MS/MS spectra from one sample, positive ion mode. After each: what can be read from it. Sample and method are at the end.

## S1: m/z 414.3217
- 130.0495 [1.00] C5H8NO3+
- 148.0600 [0.87] C5H10NO4+
- 84.0443 [0.38] C4H6NO+
- 102.0546 [0.28] C4H8NO2+
- 131.0526 [0.06]
- 149.0635 [0.06]
- 95.0853 [0.04] C7H11+
- 109.1009 [0.03] C8H13+
- 85.1009 [0.02] C6H13+
- 103.0583 [0.02]
- 81.0699 [0.02] C6H9+
Interpretation: [M+H]+, C23H43NO5, CCCCCCCCCCCCCCCCCC(=O)NC(CCC(=O)O)C(=O)O, Glu-C18:0 [level 2] Chain, branch and double-bond positions are not determined. Elutes at 8.3 min.

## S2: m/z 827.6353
- 148.0603 [1.00] C5H10NO4+
- 130.0494 [0.56] C5H8NO3+
- 414.3220 [0.47] C26H42N2O2+•
- 415.3246 [0.11]
- 102.0547 [0.08] C4H8NO2+
- 267.2678 [0.07] C18H35O+
- 149.0633 [0.06]
- 396.3116 [0.04]
- 84.0443 [0.03]
- 131.0525 [0.03]
Interpretation: Composition C46H87N2O10+; not identified further. Elutes at 8.3 min.
Candidates for C23H43NO5 [2M+H]+, with the chance of each: Glu-C18:0, CCCCCCCCCCCCCCCCCC(=O)NC(CCC(=O)O)C(=O)O: 0.30; 4-amino-5-octadecanoyloxy-5-oxopentanoic acid, CCCCCCCCCCCCCCCCCC(=O)OC(=O)C(N)CCC(=O)O: 0.05; not listed: 0.65

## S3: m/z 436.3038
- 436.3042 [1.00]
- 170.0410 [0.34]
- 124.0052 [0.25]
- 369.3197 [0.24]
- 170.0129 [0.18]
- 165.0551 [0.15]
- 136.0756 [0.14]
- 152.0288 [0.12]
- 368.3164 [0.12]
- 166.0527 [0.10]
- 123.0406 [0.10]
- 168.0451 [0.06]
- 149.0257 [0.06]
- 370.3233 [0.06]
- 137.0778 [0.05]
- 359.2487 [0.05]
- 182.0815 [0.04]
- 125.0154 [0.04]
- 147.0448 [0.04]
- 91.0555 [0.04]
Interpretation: Unknown. Elutes at 8.3 min.

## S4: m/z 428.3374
- 144.0651 [1.00] C6H10NO3+
- 162.0760 [0.45] C6H12NO4+
- 98.0597 [0.38] C5H8NO+
- 116.0703 [0.26] C5H10NO2+
- 145.0685 [0.07]
- 163.0790 [0.03]
- 99.0629 [0.02]
Interpretation: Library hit: CCCCCCCCCCCCCCCCCC(=O)NC(CCCC(=O)O)C(=O)O; C24H45NO5; [M+H]+. Chain, branch and double-bond positions are not determined. Elutes at 8.3 min.

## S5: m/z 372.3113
- 106.0495 [1.00] C3H8NO3+
- 88.0391 [0.18] C3H6NO2+
- 95.0851 [0.11] C7H11+
- 354.2999 [0.08] C21H40NO3+ (H2O lost)
- 109.1007 [0.06] C8H13+
- 81.0696 [0.05] C6H9+
- 85.1007 [0.05] C6H13+
- 107.0527 [0.04]
- 308.2950 [0.04] C20H38NO+ (CH2O2 + H2O lost)
- 123.1160 [0.02] C9H15+
- 97.1002 [0.02] C7H13+
- 355.2976 [0.02]
Interpretation: C21H41NO4, seen as [M+H]+. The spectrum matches Ser-C18:0, CCCCCCCCCCCCCCCCCC(=O)NC(CO)C(=O)O (MSI level 2). Branching and double-bond position are not determined by this spectrum. Elutes at 8.3 min.

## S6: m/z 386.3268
- 120.0652 [1.00] C4H10NO3+
- 102.0547 [0.17] C4H8NO2+
- 368.3166 [0.12]
- 95.0854 [0.06] C7H11+
- 121.0682 [0.05]
- 322.3114 [0.05]
- 369.3195 [0.03]
- 109.1009 [0.03]
- 85.1015 [0.02]
- 81.0698 [0.02]
Interpretation: Composition C22H44NO4+; not identified further. Elutes at 8.4 min.

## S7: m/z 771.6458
- 120.0651 [1.00] C4H10NO3+
- 386.3271 [0.55] C25H42N2O+•
- 368.3166 [0.38] C25H40N2+•
- 387.3304 [0.14]
- 102.0546 [0.12] C4H8NO2+
- 267.2684 [0.10] C18H35O+
- 369.3189 [0.09]
- 121.0682 [0.04]
- 350.3058 [0.02]
Interpretation: Composition C44H87N2O8+; not identified further. Elutes at 8.4 min.

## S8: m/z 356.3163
- 86.0600 [1.00] C4H8NO+
- 87.0436 [0.25] C4H7O2+
- 104.0703 [0.20] C4H10NO2+
- 109.1037 [0.04]
- 90.0538 [0.04]
- 95.0839 [0.04]
- 121.1006 [0.03]
- 85.1004 [0.03]
- 93.0706 [0.02]
- 133.0663 [0.02]
- 123.1160 [0.02]
- 111.1178 [0.02]
- 97.0633 [0.02]
Interpretation: Ion C21H42NO3+, likely [M+H]+ of C21H41NO3; structure open. Likely class: Fatty Acyls. Elutes at 8.4 min.

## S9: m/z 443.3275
- 188.0705 [1.00] C11H10NO2+
- 159.0913 [0.35] C10H11N2+
- 146.0596 [0.22] C9H8NO+
- 189.0740 [0.12]
- 205.0971 [0.10] C11H13N2O2+
- 144.0802 [0.07] C10H10N+
- 132.0799 [0.06] C9H10N+
- 130.0649 [0.05] C9H8N+
- 160.0940 [0.04]
- 170.0599 [0.04] C11H8NO+
- 118.0648 [0.02] C8H8N+
- 147.0623 [0.02]
Interpretation: [M+H]+, C27H42N2O3, C(CCCCCC)CCCCCCCCC(=O)NC(Cc1c[nH]c2ccccc12)C(=O)O, C16:0 N-Acyl Tryptophan [level 2] Chain isomers are possible. Elutes at 8.5 min.

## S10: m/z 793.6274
- 408.3085 [1.00]
- 409.3132 [0.24]
- 354.3007 [0.18] C21H40NO3+
- 205.0970 [0.11] C11H13N2O2+
- 188.0703 [0.11] C11H10NO2+
- 116.0697 [0.11] C5H10NO2+
- 443.3284 [0.05]
- 159.0921 [0.05] C10H11N2+
- 142.0468 [0.04]
- 355.3052 [0.04]
- 410.3186 [0.04]
- 390.2983 [0.03]
Interpretation: Composition C44H86N2NaO8+; not identified further. Another ion of the same compound would help confirm this. Elutes at 8.5 min.

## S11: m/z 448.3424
- 136.0753 [1.00] C8H10NO+
- 165.0544 [0.65] C9H9O3+
- 182.0809 [0.44] C9H12NO3+
- 123.0436 [0.13]
- 119.0487 [0.11] C8H7O+
- 147.0436 [0.11] C9H7O2+
- 137.0784 [0.09]
- 166.0577 [0.07]
- 183.0845 [0.05]
- 91.0540 [0.03] C7H7+
Interpretation: C27H45NO4, [M+H]+, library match (level 2). SMILES CCCCCCCCCCCCCCCCCC(=O)NC(Cc1ccc(O)cc1)C(=O)O Branching and double-bond position are not determined by this spectrum. Elutes at 8.6 min.

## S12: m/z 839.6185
- 182.0809 [1.00] C9H12NO3+
- 136.0754 [0.34] C8H10NO+
- 448.3421 [0.24] C27H46NO4+
- 165.0545 [0.17] C9H9O3+
- 183.0840 [0.10]
- 449.3456 [0.07]
- 137.0789 [0.04]
- 402.3374 [0.03]
Interpretation: Composition C50H83N2O8+; not identified further. Likely class: Carboxylic acids and derivatives. Elutes at 8.6 min.
Candidates for C25H41NO4 [2M+H]+, with the chance of each: Tyr-C16:0, CCCCCCCCCCCCCCCC(=O)NC(Cc1ccc(O)cc1)C(=O)O: 0.30; not listed: 0.70

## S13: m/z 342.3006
- 95.0851 [1.00] C7H11+
- 76.0392 [0.81] C2H6NO2+
- 109.1009 [0.59] C8H13+
- 81.0696 [0.46] C6H9+
- 85.1011 [0.39] C6H13+
- 123.1161 [0.21] C9H15+
- 97.1005 [0.20] C7H13+
- 83.0853 [0.15] C6H11+
- 137.1324 [0.13] C10H17+
- 96.0880 [0.10]
- 110.1041 [0.06]
- 111.1153 [0.06]
- 267.2674 [0.06] C18H35O+ (C2H5NO2 lost)
- 93.0694 [0.05] C7H9+
- 77.0422 [0.04]
- 151.1478 [0.04] C11H19+
- 86.1038 [0.03]
- 79.0543 [0.03] C6H7+
- 82.0732 [0.03]
- 249.2582 [0.02]
- 179.1779 [0.02]
Interpretation: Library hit: N-Stearoylglycine; C20H39NO3; [M+H]+; CCCCCCCCCCCCCCCCCC(=O)NCC(=O)O. Chain isomers are possible. Elutes at 8.6 min.

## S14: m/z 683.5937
- 342.3005 [1.00] C20H40NO3+
- 267.2684 [0.47] C18H35O+
- 76.0393 [0.28] C2H6NO2+
- 343.3042 [0.22]
- 268.2718 [0.10]
- 95.0854 [0.09] C7H11+
- 109.1007 [0.08] C8H13+
- 123.1162 [0.07] C9H15+
- 97.1010 [0.06] C7H13+
- 85.1012 [0.06] C6H13+
- 249.2574 [0.05] C18H33+
- 137.1321 [0.05] C10H17+
- 111.1165 [0.04] C8H15+
- 324.2898 [0.04]
- 344.3077 [0.03]
- 81.0694 [0.02]
- 151.1481 [0.02]
- 83.0852 [0.02]
Interpretation: Composition C40H79N2O6+; not identified further. Elutes at 8.6 min.

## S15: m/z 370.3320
- 86.0599 [1.00] C4H8NO+
- 104.0702 [0.29] C4H10NO2+
- 87.0439 [0.22] C4H7O2+
- 95.0850 [0.06] C7H11+
- 87.0633 [0.05]
- 109.1009 [0.03]
- 85.1012 [0.03]
Interpretation: Composition C22H44NO3+; not identified further. Elutes at 8.7 min.

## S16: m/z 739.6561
- 370.3321 [1.00] C25H42N2+•
- 86.0599 [0.31] C4H8NO+
- 371.3355 [0.24]
- 104.0702 [0.20] C4H10NO2+
- 372.3383 [0.04]
- 267.2681 [0.03]
Interpretation: Composition C44H87N2O6+; not identified further. Elutes at 8.7 min.

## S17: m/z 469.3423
- 188.0707 [1.00] C11H10NO2+
- 159.0918 [0.34] C10H11N2+
- 146.0597 [0.23] C9H8NO+
- 189.0736 [0.13]
- 205.0964 [0.12] C11H13N2O2+
- 132.0804 [0.06] C9H10N+
- 126.0545 [0.06] C6H8NO2+
- 170.0580 [0.05]
- 184.0614 [0.05]
- 154.0506 [0.04]
- 160.0593 [0.04]
- 130.0639 [0.04]
- 144.0825 [0.03]
- 206.1008 [0.03]
- 202.0731 [0.03]
- 223.0922 [0.02]
- 187.0886 [0.02]
- 204.0850 [0.02]
Interpretation: Composition C29H45N2O3+; not identified further. Elutes at 8.8 min.

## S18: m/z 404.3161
- 120.0802 [1.00] C8H10N+
- 166.0861 [0.31] C9H12NO2+
- 121.0642 [0.22] C8H9O+
- 121.0833 [0.10]
- 103.0539 [0.05] C8H7+
- 149.0592 [0.04]
- 131.0487 [0.04]
- 138.0908 [0.03]
- 167.0890 [0.03]
- 122.0675 [0.02]
- 402.3352 [0.02]
Interpretation: Composition C25H42NO3+; not identified further. Likely class: Carboxylic acids and derivatives. Elutes at 8.8 min.

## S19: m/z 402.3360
- 121.0644 [1.00] C8H9O+
- 138.0905 [0.14] C8H12NO+
- 402.3361 [0.10] precursor
- 122.0678 [0.09]
- 400.2846 [0.03]
- 120.0802 [0.03]
- 103.0537 [0.03]
- 93.0692 [0.03]
- 97.0994 [0.02]
- 104.0536 [0.02]
Interpretation: Composition C26H44NO2+; not identified further. Likely class: Phenols. Elutes at 8.8 min.

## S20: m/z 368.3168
- 116.0702 [1.00] C5H10NO2+
- 86.0600 [0.23] C4H8NO+
- 350.3410 [0.11]
- 117.0734 [0.07]
- 104.0706 [0.06] C4H10NO2+
- 87.0439 [0.06] C4H7O2+
- 351.3455 [0.04]
- 368.3172 [0.04] precursor
- 95.0848 [0.04]
- 88.1120 [0.03]
- 237.1062 [0.03]
- 109.1030 [0.02]
- 81.0697 [0.02]
- 184.1675 [0.02]
Interpretation: Ion C22H42NO3+, likely [M+H]+ of C22H41NO3; structure open. Elutes at 8.8 min.

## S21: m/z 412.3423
- 100.0757 [1.00] C5H10NO+
- 128.0705 [0.33] C6H10NO2+
- 146.0807 [0.30] C6H12NO3+
- 412.3424 [0.16] precursor
- 101.0796 [0.09]
- 95.0869 [0.08]
- 129.0737 [0.08]
- 101.0607 [0.06]
- 111.0438 [0.06] C6H7O2+
- 84.0812 [0.06] C5H10N+
- 148.0625 [0.06]
- 209.0762 [0.05]
- 130.0492 [0.04] C5H8NO3+
- 83.0475 [0.04]
- 223.0941 [0.03]
- 148.0003 [0.03]
- 147.0870 [0.03]
- 181.0818 [0.03]
- 123.0445 [0.03]
- 159.0816 [0.03]
- 284.2913 [0.03]
- 130.0888 [0.02]
Interpretation: Composition C24H46NO4+; not identified further. Likely class: Carboxylic acids and derivatives. Elutes at 8.9 min.

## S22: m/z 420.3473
- 137.0595 [1.00] C8H9O2+
- 154.0857 [0.15] C8H12NO2+
- 144.0802 [0.10] C10H10N+
- 138.0626 [0.09]
- 119.0491 [0.04] C8H7O+
- 91.0539 [0.03] C7H7+
Interpretation: Putatively C18 0 N-Acyl Dopamine (C26H45NO3, [M+H]+): CCCCCCCCCCCCCCCCCC(=O)NCCc1ccc(O)c(O)c1 Branching and double-bond position are not determined by this spectrum. Elutes at 8.9 min.

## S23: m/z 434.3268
- 151.0387 [1.00] C8H7O3+
- 139.0386 [0.41] C7H7O3+
- 168.0651 [0.21] C8H10NO3+
- 150.0548 [0.20] C8H8NO2+
- 284.2945 [0.10] C18H38NO+
- 152.0414 [0.09]
- 368.3167 [0.05]
- 120.0803 [0.05] C8H10N+
- 122.0595 [0.03]
- 140.0422 [0.03]
- 166.0526 [0.03]
- 285.2997 [0.03]
- 123.0449 [0.02]
- 169.0705 [0.02]
- 121.0847 [0.02]
Interpretation: Composition C26H44NO4+; not identified further. Elutes at 8.9 min.

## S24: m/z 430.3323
- 120.0804 [1.00] C8H10N+
- 151.0390 [0.62] C8H7O3+
- 166.0866 [0.46] C9H12NO2+
- 139.0378 [0.26] C7H7O3+
- 368.3156 [0.16]
- 150.0555 [0.15] C8H8NO2+
- 168.0659 [0.14] C8H10NO3+
- 284.2961 [0.08]
- 121.0851 [0.08]
- 166.0529 [0.06]
- 167.0893 [0.06]
- 95.0849 [0.05] C7H11+
- 322.3122 [0.04]
- 103.0545 [0.03]
- 131.0503 [0.03]
- 149.0599 [0.03]
- 149.0270 [0.03]
- 369.3204 [0.02]
- 122.0612 [0.02]
Interpretation: Composition C27H44NO3+; not identified further. Elutes at 8.9 min.

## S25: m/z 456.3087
- 390.2988 [1.00] C24H40NO3+ (C2H3NaO lost)
- 179.1020 [0.66]
- 123.0413 [0.64]
- 188.0717 [0.51]
- 454.2927 [0.51]
- 195.0979 [0.50] C9H16NaO3+
- 456.3074 [0.47] precursor
- 209.0786 [0.42] C9H14NaO4+
- 188.0329 [0.39]
- 97.0637 [0.37] C6H9O+
- 265.1031 [0.33]
- 130.0644 [0.32] C9H8N+
- 197.0794 [0.32] C10H13O4+
- 267.1211 [0.31]
- 223.0991 [0.29]
- 111.0801 [0.29] C7H11O+
- 148.0713 [0.29]
- 391.3041 [0.29]
- 113.0578 [0.26] C4H10NaO2+
- 133.1020 [0.26]
- 109.1011 [0.25] C8H13+
- 139.0215 [0.24]
Interpretation: Composition C26H43NNaO4+; not identified further. Another ion of the same compound would help confirm this. Elutes at 9.0 min.

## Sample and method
Acquired on: maXis
Study design: Crude synthetic mixtures of N-acyl amides, made with fatty acids of different chain lengths and unsaturation, were analysed by LC-MS/MS. The spectra serve as reference standards for reverse metabolomics searches of public datasets. There is no biological comparison.
Sample metadata: run type: standard; material: synthetic N-acyl amide mixture from C18:0 fatty acid; method: LC-MS/MS positive mode, maXis Q-ToF
Project: Synthetic mixtures of acyl amides
Accession: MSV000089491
